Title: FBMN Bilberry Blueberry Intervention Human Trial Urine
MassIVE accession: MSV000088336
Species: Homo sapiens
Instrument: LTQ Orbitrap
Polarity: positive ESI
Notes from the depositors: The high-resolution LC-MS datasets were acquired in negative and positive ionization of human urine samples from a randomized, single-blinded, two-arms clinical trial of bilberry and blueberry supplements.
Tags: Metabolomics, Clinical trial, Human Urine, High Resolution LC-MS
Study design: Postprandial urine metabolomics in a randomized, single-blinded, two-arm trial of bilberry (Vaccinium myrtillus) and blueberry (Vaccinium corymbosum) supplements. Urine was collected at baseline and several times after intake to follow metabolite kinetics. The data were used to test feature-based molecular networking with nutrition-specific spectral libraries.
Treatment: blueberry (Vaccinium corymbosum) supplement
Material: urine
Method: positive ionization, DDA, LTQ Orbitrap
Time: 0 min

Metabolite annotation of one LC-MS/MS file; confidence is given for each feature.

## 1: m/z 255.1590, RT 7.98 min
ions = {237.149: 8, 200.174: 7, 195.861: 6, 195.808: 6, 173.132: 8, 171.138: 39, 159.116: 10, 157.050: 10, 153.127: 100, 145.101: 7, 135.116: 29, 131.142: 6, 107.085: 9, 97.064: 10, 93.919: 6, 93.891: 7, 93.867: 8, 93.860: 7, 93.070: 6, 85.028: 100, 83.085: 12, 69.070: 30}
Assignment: Composition C14H23O4+; not identified further. Confidence 0.99.

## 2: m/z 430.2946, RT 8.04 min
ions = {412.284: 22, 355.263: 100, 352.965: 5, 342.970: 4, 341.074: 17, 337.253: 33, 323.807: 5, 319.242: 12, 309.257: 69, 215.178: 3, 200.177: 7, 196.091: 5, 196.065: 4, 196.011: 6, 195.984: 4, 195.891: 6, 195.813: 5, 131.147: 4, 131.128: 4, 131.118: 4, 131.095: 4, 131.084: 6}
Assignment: Composition C26H40NO4+; not identified further. Confidence 1.00.
Chance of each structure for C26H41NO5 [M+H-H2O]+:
0.11 CC(CCC(=O)NCC(=O)O)C1CCC2C3CCC4CC(O)CCC4(C)C3CC(=O)C12C (in silico)
0.89 other

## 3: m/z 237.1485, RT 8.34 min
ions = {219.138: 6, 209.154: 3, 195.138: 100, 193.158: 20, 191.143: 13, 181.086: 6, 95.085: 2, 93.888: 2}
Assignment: Composition C14H21O3+; not identified further. Confidence 0.99.

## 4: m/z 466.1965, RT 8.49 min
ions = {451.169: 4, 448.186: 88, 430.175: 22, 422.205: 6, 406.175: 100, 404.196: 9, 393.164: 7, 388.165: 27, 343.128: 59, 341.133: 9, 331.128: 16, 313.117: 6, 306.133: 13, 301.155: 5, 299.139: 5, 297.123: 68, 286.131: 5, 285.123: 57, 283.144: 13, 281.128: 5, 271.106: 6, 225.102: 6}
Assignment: C25H28N3O6+; most likely C25H27N3O6 as [M+H]+. No structure assigned. Class: Tetrapyrroles and derivatives. Confidence 0.95.
Chance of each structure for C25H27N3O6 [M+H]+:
0.25 Uroerythrin, C=CC1=C(C)C(=O)N=C1C=c1[nH]c(=Cc2[nH]c(O)c(C)c2CCC(=O)O)c(CCC(=O)O)c1C
0.23 C=CC1=C(C)C(=Cc2[nH]c(C=C3NC(=O)C(C)=C3CCC(=O)O)c(CCC(=O)O)c2C)NC1=O
0.52 other

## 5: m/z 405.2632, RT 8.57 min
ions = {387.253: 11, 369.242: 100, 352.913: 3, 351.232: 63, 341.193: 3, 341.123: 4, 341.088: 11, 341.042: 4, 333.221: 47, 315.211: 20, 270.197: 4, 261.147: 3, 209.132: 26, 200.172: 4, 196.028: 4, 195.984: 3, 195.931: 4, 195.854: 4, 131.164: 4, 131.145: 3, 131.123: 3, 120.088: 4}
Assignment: C24H37O5+; most likely C24H36O5 as [M+H]+. No structure assigned. Class: Steroids and steroid derivatives. Confidence 0.86.
Chance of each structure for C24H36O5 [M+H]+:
0.12 12alpha-hydroxy-3,7-diketocholanic acid, CC(CCC(=O)O)C1CCC2C3C(=O)CC4CC(=O)CCC4(C)C3CC(O)C12C
0.06 3alpha,12alpha-Dihydroxy-6-oxo-5beta-chol-7-en-24-oic Acid, CC(CCC(=O)O)C1CCC2C3=CC(=O)C4CC(O)CCC4(C)C3CC(O)C21C
0.82 other

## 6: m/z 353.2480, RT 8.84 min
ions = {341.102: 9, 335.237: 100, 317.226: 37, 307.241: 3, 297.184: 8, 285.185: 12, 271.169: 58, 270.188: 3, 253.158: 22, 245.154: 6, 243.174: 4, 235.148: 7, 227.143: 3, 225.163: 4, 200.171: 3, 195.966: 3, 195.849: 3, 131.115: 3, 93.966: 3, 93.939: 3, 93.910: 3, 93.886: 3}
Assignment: Composition C24H33O2+; not identified further. Confidence 0.97.

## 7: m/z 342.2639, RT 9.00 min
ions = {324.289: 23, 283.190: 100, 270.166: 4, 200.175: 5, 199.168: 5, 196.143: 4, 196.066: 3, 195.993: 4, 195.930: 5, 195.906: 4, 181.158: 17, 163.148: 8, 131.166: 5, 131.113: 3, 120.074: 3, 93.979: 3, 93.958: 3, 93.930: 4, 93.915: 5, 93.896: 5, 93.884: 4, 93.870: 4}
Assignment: Composition C19H36NO4+; not identified further. Confidence 0.94.

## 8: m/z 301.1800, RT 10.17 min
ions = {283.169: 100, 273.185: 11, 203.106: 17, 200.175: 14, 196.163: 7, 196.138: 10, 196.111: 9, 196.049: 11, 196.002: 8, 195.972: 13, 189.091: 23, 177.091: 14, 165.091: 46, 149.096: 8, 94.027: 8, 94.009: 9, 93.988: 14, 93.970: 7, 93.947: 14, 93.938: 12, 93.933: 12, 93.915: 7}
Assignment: Composition C19H25O3+; not identified further. Confidence 0.97.
Chance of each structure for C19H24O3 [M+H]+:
0.23 2-methoxyestrone, COc1cc2c(cc1O)CCC1C2CCC2(C)C(=O)CCC12
0.12 4-methoxyestrone, COc1c(O)ccc2c1CCC1C2CCC2(C)C(=O)CCC12
0.06 adrenosterone, CC12CC(=O)C3C(CCC4=CC(=O)CCC43C)C1CCC2=O
0.59 other
